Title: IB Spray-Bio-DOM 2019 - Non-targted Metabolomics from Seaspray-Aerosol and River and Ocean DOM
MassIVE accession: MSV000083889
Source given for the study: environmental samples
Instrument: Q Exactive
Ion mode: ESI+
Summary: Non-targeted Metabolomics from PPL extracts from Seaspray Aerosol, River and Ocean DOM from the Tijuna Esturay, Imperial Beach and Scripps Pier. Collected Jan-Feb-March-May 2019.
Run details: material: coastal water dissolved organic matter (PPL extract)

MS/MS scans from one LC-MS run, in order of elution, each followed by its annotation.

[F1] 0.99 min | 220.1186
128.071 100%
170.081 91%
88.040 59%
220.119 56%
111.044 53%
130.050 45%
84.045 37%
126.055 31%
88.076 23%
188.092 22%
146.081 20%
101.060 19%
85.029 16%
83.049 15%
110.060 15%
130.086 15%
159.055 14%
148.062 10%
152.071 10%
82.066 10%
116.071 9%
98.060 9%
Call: The ion is C9H18NO5+.
Assigned peaks: 220.119 C9H18NO5+ precursor | 188.092 C8H14NO4+ (CH4O lost) | 170.081 C8H12NO3+ (CH6O2 lost) | 152.071 C8H10NO2+ (CH8O3 lost) | 146.081 C6H12NO3+ (C3H6O2 lost) | 130.086 C6H12NO2+ (C3H6O3 lost) | 130.050 C5H8NO3+ (C4H10O2 lost) | 128.071 C6H10NO2+ (C3H8O3 lost) | 126.055 C6H8NO2+ (C3H10O3 lost) | 116.071 C5H10NO2+ | 111.044 C6H7O2+ | 110.060 C6H8NO+ | 101.060 C5H9O2+ | 98.060 C5H8NO+ | 88.076 C4H10NO+ | 88.040 C3H6NO2+ | 85.029 C4H5O2+ | 84.045 C4H6NO+ | 83.049 C5H7O+ | 82.066 C5H8N+

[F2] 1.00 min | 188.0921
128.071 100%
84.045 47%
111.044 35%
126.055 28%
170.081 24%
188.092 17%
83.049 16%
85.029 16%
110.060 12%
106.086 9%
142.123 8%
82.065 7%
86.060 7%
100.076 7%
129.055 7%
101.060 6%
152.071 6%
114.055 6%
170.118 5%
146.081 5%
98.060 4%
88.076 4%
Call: The ion is C8H14NO4+. Class: Organooxygen compounds.
Assigned peaks: 188.092 C8H14NO4+ precursor | 170.081 C8H12NO3+ (H2O lost) | 152.071 C8H10NO2+ (2 H2O lost) | 146.081 C6H12NO3+ (C2H2O lost) | 129.055 C6H9O3+ (C2H5NO lost) | 128.071 C6H10NO2+ (C2H4O2 lost) | 126.055 C6H8NO2+ (C2H6O2 lost) | 114.055 C5H8NO2+ (C3H6O2 lost) | 111.044 C6H7O2+ (C2H7NO2 lost) | 110.060 C6H8NO+ (C2H6O3 lost) | 106.086 C4H12NO2+ (C4H2O2 lost) | 101.060 C5H9O2+ (C3H5NO2 lost) | 100.076 C5H10NO+ (C3H4O3 lost) | 98.060 C5H8NO+ (C3H6O3 lost) | 88.076 C4H10NO+ | 86.060 C4H8NO+ | 85.029 C4H5O2+ | 84.045 C4H6NO+ | 83.049 C5H7O+ | 82.065 C5H8N+

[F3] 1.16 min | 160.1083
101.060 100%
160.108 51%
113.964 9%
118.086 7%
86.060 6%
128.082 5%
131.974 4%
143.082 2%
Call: Ion C6H14N3O2+, likely [M+H]+ of C6H13N3O2; structure open.
Assigned peaks: 160.108 C6H14N3O2+ precursor | 128.082 C5H10N3O+ (CH4O lost) | 118.086 C5H12NO2+ (CH2N2 lost) | 101.060 C5H9O2+ (CH5N3 lost) | 86.060 C4H8NO+ (C2H6N2O lost)
Possible structures for C6H13N3O2 [M+H]+ (probability): Guanidinobutyric acid methyl ester, COC(=O)CCCNC(=N)N (0.38) | delta-guanidinovaleric acid, N=C(N)NCCCCC(=O)O (0.07) | something else (0.55)
